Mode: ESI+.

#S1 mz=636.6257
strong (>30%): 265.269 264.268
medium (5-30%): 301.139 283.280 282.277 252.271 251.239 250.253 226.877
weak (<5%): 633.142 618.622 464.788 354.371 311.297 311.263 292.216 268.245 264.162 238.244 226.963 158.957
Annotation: [M+H]+ of Cer 18:1;O2/23:0, C41H81NO3 (rule-based lipid annotation). Retention 503 s.
Peaks:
250.253 C17H32N+
251.239 C17H31O+
264.268 C18H34N+
282.277 C18H36NO+
311.297 C20H39O2+

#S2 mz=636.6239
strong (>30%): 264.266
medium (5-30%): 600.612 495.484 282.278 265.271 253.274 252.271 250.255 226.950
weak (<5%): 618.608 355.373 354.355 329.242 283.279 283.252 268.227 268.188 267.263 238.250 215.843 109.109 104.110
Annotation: Lipid: Cer 18:1;O2/23:0 (C41H81NO3, [M+H]+). Retention 480 s.
Peaks:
264.266 C18H34N+
268.227 C16H30NO2+
282.278 C18H36NO+
600.612 C41H78NO+ loss of 2 H2O

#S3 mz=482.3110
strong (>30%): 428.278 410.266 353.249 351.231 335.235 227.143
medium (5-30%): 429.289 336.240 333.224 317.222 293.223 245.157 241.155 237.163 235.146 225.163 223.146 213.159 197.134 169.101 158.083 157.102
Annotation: Likely formula C26H43NO7 ([M+H]+, ion C26H44NO7+). Class: Steroids and steroid derivatives. Retention 246 s.
Peaks:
157.102 C12H13+
169.101 C13H13+
197.134 C15H17+
223.146 C17H19+
225.163 C17H21+
227.143 C16H19O+
235.146 C18H19+
237.163 C18H21+
335.235 C24H31O+
351.231 C24H31O2+
353.249 C24H33O2+
410.266 C26H36NO3+ loss of H8O4
428.278 C26H38NO4+ loss of 3 H2O
Structure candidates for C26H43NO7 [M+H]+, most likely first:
CC(CCC(=O)NCC(=O)O)C1CCC2C3C(O)CC4C(O)C(O)CCC4(C)C3CC(O)C12C 0.06
CC(CCC(=O)NCC(=O)O)C1CCC2C3C(O)C(O)C4CC(O)CCC4(C)C3CC(O)C12C (in silico) 0.05
CC(CCC(=O)NCC(=O)O)C1CCC2C3C(O)CC4CC(O)CC(O)C4(C)C3CC(O)C12C (in silico) 0.03
something else 0.86

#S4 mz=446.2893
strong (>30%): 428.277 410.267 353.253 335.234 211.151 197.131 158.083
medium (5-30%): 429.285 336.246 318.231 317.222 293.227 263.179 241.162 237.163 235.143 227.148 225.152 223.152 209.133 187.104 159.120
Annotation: Ion formula C26H40NO5+; adduct and structure open. Class: Steroids and steroid derivatives. Retention 267 s.
Peaks:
197.131 C15H17+
209.133 C16H17+
223.152 C10H23O5+
237.163 C18H21+
293.227 C22H29+
335.234 C24H31O+
410.267 C26H36NO3+ loss of 2 H2O
428.277 C26H38NO4+ loss of H2O

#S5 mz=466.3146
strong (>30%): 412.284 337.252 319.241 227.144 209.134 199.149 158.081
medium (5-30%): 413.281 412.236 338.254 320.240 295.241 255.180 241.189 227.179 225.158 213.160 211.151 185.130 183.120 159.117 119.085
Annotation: [M+H]+ of C26H43NO6. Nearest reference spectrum glycocholic acid, CC(CCC(=O)NCC(=O)O)C1CCC2C3C(O)CC4CC(O)CCC4(C)C3CC(O)C12C; the fit is partial, so an isomer is as likely. Compound class: Steroids and steroid derivatives. Retention 321 s.
Peaks:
119.085 C9H11+
158.081 C7H12NO3+
159.117 C12H15+
199.149 C15H19+
227.144 C16H19O+
227.179 C17H23+
319.241 C24H31+
320.240 C16H34NO5+
337.252 C24H33O+
412.284 C26H38NO3+ loss of 3 H2O

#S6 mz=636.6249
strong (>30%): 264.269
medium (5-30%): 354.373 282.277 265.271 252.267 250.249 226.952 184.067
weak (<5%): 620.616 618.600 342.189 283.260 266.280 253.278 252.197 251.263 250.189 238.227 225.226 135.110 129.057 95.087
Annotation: Lipid: Cer 18:1;O2/23:0 (C41H81NO3, [M+H]+). Retention 470 s.
Peaks:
252.267 C17H34N+
264.269 C18H34N+
282.277 C18H36NO+
354.373 C23H48NO+

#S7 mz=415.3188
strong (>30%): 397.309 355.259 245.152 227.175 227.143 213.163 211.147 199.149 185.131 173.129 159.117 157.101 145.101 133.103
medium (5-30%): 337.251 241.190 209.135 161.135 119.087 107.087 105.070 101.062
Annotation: Ion formula C27H43O3+; adduct and structure open. Class: Steroids and steroid derivatives. May be an in-source fragment. Retention 371 s.
Peaks:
105.070 C8H9+
107.087 C8H11+
145.101 C11H13+
157.101 C12H13+
159.117 C12H15+
185.131 C14H17+
199.149 C15H19+
211.147 C16H19+
213.163 C16H21+
227.143 C16H19O+
245.152 C16H21O2+
337.251 C24H33O+ loss of C3H10O2
355.259 C24H35O2+ loss of C3H8O
397.309 C27H41O2+ loss of H2O

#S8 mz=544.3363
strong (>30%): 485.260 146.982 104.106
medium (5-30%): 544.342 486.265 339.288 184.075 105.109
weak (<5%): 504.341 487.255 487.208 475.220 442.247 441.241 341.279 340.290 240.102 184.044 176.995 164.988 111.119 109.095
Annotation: Likely formula C26H52NO7P ([M+Na]+, ion C26H52NNaO7P+). Class: Glycerophospholipids. Retention 363 s.
Peaks:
104.106 C5H14NO+
146.982 C2H5NaO4P+
184.075 C12H10NO+
485.260 C23H43NaO7P+ loss of C3H9N
544.342 C26H52NNaO7P+ precursor

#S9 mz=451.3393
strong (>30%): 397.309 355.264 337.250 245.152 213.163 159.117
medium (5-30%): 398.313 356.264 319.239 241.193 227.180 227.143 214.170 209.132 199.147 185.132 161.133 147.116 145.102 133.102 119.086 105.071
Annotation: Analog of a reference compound (CC(CCC(=O)OCC=CCO)C1CCC2C3C(O)CC4CC(O)CCC4(C)C3CC(O)C12C); mass difference -27.9949, -CO. Likely C27H46O5, observed as [M+H]+. Treat the relationship as a lead only. Retention 371 s.
Peaks:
105.071 C8H9+
119.086 C9H11+
133.102 C10H13+
145.102 C11H13+
147.116 C11H15+
159.117 C12H15+
161.133 C12H17+
185.132 C14H17+
199.147 C15H19+
209.132 C16H17+
213.163 C16H21+
227.143 C16H19O+
227.180 C17H23+
241.193 C18H25+
245.152 C16H21O2+
319.239 C24H31+
337.250 C24H33O+
355.264 C24H35O2+ loss of C3H12O3
397.309 C27H41O2+ loss of 3 H2O

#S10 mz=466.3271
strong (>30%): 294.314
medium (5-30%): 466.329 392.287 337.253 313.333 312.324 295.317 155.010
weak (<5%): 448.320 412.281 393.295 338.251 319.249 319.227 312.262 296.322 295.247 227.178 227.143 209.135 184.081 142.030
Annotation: Likely formula C23H48NO6P ([M+H]+, ion C23H49NO6P+). Class: Glycerophospholipids. Retention 392 s.
Peaks:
155.010 C3H8O5P+
294.314 C20H40N+
312.324 C20H42NO+
448.320 C23H47NO5P+ loss of H2O
466.329 C23H49NO6P+ precursor
Structure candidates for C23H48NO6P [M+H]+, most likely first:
CCCCCCCCC=CCCCCCCCCNCCOP(=O)(O)OCC(O)CO (in silico) 0.09
something else 0.91

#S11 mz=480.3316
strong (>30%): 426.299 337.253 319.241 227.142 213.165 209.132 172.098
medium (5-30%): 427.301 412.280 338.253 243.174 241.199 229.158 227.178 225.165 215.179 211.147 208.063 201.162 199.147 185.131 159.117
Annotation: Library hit: Ala-CA; C27H45NO6; [M+H]+; C1CC2C3C(O)CC4CC(O)CCC4(C)C3CC(O)C2(C)C1C(C)CCC(=O)NC(C)C(=O)O. Retention 284 s.
Peaks:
159.117 C12H15+
172.098 C8H14NO3+ from *C(C)CCC(=O)NC(C)C(=O)O
185.131 C14H17+
199.147 C15H19+
201.162 C15H21+
209.132 C16H17+
211.147 C16H19+
213.165 C16H21+
225.165 C17H21+
227.142 C16H19O+
227.178 C17H23+
229.158 C16H21O+
243.174 C17H23O+
319.241 C24H31+
337.253 C24H33O+
338.253 C16H36NO6+
426.299 C27H40NO3+ loss of 3 H2O

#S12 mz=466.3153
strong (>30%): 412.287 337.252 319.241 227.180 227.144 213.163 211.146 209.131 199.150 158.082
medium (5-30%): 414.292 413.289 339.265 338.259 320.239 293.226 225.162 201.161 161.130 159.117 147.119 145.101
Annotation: Formula C26H43NO6, ion [M+H]+. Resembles glycocholic acid (CC(CCC(=O)NCC(=O)O)C1CCC2C3C(O)CC4CC(O)CCC4(C)C3CC(O)C12C) but not peak for peak; possibly an isomer. Retention 320 s.
Peaks:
145.101 C11H13+
158.082 C7H12NO3+
159.117 C12H15+
209.131 C16H17+
211.146 C16H19+
213.163 C16H21+
225.162 C17H21+
227.144 C16H19O+
227.180 C17H23+
319.241 C24H31+
320.239 C23H30N+
337.252 C24H33O+
412.287 C26H38NO3+ loss of 3 H2O

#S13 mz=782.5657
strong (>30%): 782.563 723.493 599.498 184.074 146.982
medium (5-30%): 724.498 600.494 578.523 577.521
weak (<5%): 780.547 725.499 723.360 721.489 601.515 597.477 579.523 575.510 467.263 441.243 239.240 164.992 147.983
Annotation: Lipid PC 34:1 (C42H82NO8P, [M+Na]+); chains and positions are not fixed. Retention 437 s.
Peaks:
146.982 C2H5NaO4P+
600.494 C36H67NNaO4+
723.493 C39H73NaO8P+ loss of C3H9N
782.563 C42H82NNaO8P+ precursor

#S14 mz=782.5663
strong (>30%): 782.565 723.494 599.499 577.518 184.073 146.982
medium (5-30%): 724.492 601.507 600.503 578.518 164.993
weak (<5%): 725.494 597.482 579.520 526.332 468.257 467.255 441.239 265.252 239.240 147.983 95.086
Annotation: Likely formula C42H82NO8P ([M+Na]+, ion C42H82NNaO8P+). Retention 481 s.
Peaks:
146.982 C2H5NaO4P+
467.255 C23H41NaO6P+
723.494 C39H73NaO8P+ loss of C3H9N
724.492 C38H72NNaO8P+ loss of C4H10
782.565 C42H82NNaO8P+ precursor

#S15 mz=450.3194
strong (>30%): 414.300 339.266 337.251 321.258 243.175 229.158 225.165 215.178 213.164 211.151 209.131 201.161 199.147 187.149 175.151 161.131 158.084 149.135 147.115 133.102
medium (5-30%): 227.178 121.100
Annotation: C26H43NO5, seen as [M+H]+. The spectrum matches glycodeoxycholic acid, CC(CCC(=O)NCC(=O)O)C1CCC2C3CCC4CC(O)CCC4(C)C3CC(O)C12C (MSI level 2). Retention 286 s.
Peaks:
121.100 C9H13+
133.102 C10H13+
147.115 C11H15+
161.131 C12H17+
187.149 C14H19+
199.147 C15H19+
213.164 C16H21+
215.178 C16H23+
225.165 C17H21+
227.178 C17H23+
229.158 C16H21O+
243.175 C17H23O+
321.258 C24H33+
337.251 C24H33O+
339.266 C24H35O+
414.300 C26H40NO3+ loss of 2 H2O

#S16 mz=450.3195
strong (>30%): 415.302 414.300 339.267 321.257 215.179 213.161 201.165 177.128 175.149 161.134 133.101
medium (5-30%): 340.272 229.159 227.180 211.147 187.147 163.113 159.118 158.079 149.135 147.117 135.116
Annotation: Ion formula C26H44NO5+; adduct and structure open. Class: Steroids and steroid derivatives. Retention 304 s.
Peaks:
133.101 C10H13+
135.116 C10H15+
147.117 C11H15+
175.149 C13H19+
177.128 C12H17O+
187.147 C14H19+
201.165 C15H21+
211.147 C16H19+
215.179 C16H23+
227.180 C17H23+
229.159 C16H21O+
321.257 C24H33+
339.267 C24H35O+
414.300 C26H40NO3+ loss of 2 H2O

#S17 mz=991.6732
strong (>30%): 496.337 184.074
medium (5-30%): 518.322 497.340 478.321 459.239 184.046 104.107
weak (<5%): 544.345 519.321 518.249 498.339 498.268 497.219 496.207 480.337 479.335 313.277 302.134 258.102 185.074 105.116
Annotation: Ion formula C48H101N2O14P2+; adduct and structure open. Class: Glycerophospholipids. Retention 356 s.
Peaks:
104.107 C5H14NO+
184.046 C4H10NO7+

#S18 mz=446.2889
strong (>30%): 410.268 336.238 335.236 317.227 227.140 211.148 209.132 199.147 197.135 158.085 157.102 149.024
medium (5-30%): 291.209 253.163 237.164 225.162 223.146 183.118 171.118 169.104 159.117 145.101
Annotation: Ion formula C26H40NO5+; adduct and structure open. Class: Steroids and steroid derivatives. Retention 270 s.
Peaks:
145.101 C11H13+
149.024 C8H5O3+
157.102 C12H13+
159.117 C12H15+
183.118 C14H15+
199.147 C15H19+
209.132 C16H17+
211.148 C16H19+
223.146 C17H19+
225.162 C17H21+
237.164 C18H21+
317.227 C24H29+
335.236 C24H31O+
410.268 C26H36NO3+ loss of 2 H2O

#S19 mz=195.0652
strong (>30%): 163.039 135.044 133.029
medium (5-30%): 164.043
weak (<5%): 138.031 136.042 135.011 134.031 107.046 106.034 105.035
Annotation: Likely formula C10H10O4 ([M+H]+, ion C10H11O4+). Retention 243 s.
Peaks:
133.029 C8H5O2+ loss of C2H6O2
135.044 C8H7O2+ loss of C2H4O2
163.039 C9H7O3+ loss of CH4O
Structure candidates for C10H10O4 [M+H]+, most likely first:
Dimethyl phthalate, COC(=O)c1ccccc1C(=O)OC 0.39
something else 0.61

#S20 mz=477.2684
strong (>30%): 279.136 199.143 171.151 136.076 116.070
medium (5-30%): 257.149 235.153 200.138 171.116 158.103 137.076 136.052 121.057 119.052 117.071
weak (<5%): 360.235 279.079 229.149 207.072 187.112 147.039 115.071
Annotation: Likely formula C24H36N4O6 ([M+H]+, ion C24H37N4O6+). Retention 165 s.
Peaks:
116.070 C5H10NO2+
136.076 C8H10NO+
147.039 C4H7N2O4+
171.116 C13H15+
187.112 C13H15O+
199.143 C10H19N2O2+
200.138 C9H18N3O2+
207.072 C5H11N4O5+
257.149 C12H21N2O4+
360.235 C18H34NO6+
Structure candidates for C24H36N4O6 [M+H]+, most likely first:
CC(C)C(N)C(=O)NC(C(=O)NC(Cc1ccc(O)cc1)C(=O)N1CCCC1C(=O)O)C(C)C (in silico) 0.22
something else 0.78

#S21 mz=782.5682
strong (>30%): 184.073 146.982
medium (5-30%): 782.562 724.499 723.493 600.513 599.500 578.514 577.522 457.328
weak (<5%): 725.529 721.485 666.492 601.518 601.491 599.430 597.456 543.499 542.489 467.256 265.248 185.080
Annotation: Ion formula C42H82NNaO8P+; adduct and structure open. Class: Glycerophospholipids. Retention 424 s.
Peaks:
146.982 C2H5NaO4P+
185.080 C9H13O4+
723.493 C39H73NaO8P+ loss of C3H9N
782.562 C42H82NNaO8P+ precursor

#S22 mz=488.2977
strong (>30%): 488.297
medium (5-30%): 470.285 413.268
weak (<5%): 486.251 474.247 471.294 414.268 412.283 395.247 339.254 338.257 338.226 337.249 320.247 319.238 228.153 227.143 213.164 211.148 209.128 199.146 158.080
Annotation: Ion formula C26H43NNaO6+; adduct and structure open. Class: Steroids and steroid derivatives. Retention 277 s.
Peaks:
158.080 C7H12NO3+
211.148 C16H19+
213.164 C16H21+
227.143 C16H19O+
337.249 C22H34NaO+
470.285 C26H41NNaO5+ loss of H2O
488.297 C26H43NNaO6+ precursor

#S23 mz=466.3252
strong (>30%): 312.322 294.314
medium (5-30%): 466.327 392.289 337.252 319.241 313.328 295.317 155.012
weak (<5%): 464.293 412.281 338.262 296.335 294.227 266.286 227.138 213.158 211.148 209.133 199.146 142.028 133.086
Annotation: Likely formula C23H48NO6P ([M+H]+, ion C23H49NO6P+). Retention 394 s.
Peaks:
199.146 C15H19+
294.314 C20H40N+
319.241 C17H36O3P+
392.289 C20H43NO4P+ loss of C3H6O2
412.281 C19H43NO6P+ loss of C4H6
466.327 C23H49NO6P+ precursor
Structure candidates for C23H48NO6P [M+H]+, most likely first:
CCCCCCCCC=CCCCCCCCCNCCOP(=O)(O)OCC(O)CO (in silico) 0.09
something else 0.91

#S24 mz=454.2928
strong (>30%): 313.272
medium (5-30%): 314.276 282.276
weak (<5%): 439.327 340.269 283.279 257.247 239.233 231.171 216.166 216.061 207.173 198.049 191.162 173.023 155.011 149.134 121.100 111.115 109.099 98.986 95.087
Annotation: Fragments are those of a lysophosphatidylethanolamine. Mass fits LPE 16:0, C21H44NO7P, as [M+H]+. Retention 351 s.
Peaks:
155.011 C3H8O5P+
282.276 C18H36NO+
313.272 C19H37O3+

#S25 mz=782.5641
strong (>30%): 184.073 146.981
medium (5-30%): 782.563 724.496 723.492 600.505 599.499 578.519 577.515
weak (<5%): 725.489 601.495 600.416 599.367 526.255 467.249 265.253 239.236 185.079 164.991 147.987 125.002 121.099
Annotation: Ion formula C42H82NNaO8P+; adduct and structure open. Class: Glycerophospholipids. Retention 515 s.
Peaks:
146.981 C2H5NaO4P+
723.492 C39H73NaO8P+ loss of C3H9N
782.563 C42H82NNaO8P+ precursor

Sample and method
Source given for the study: animalia
Instrument: maXis
Preparation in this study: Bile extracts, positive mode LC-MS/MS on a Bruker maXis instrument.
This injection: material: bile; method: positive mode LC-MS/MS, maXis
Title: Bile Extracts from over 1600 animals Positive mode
Tags: Bile Acids, Animals, Bile Salts
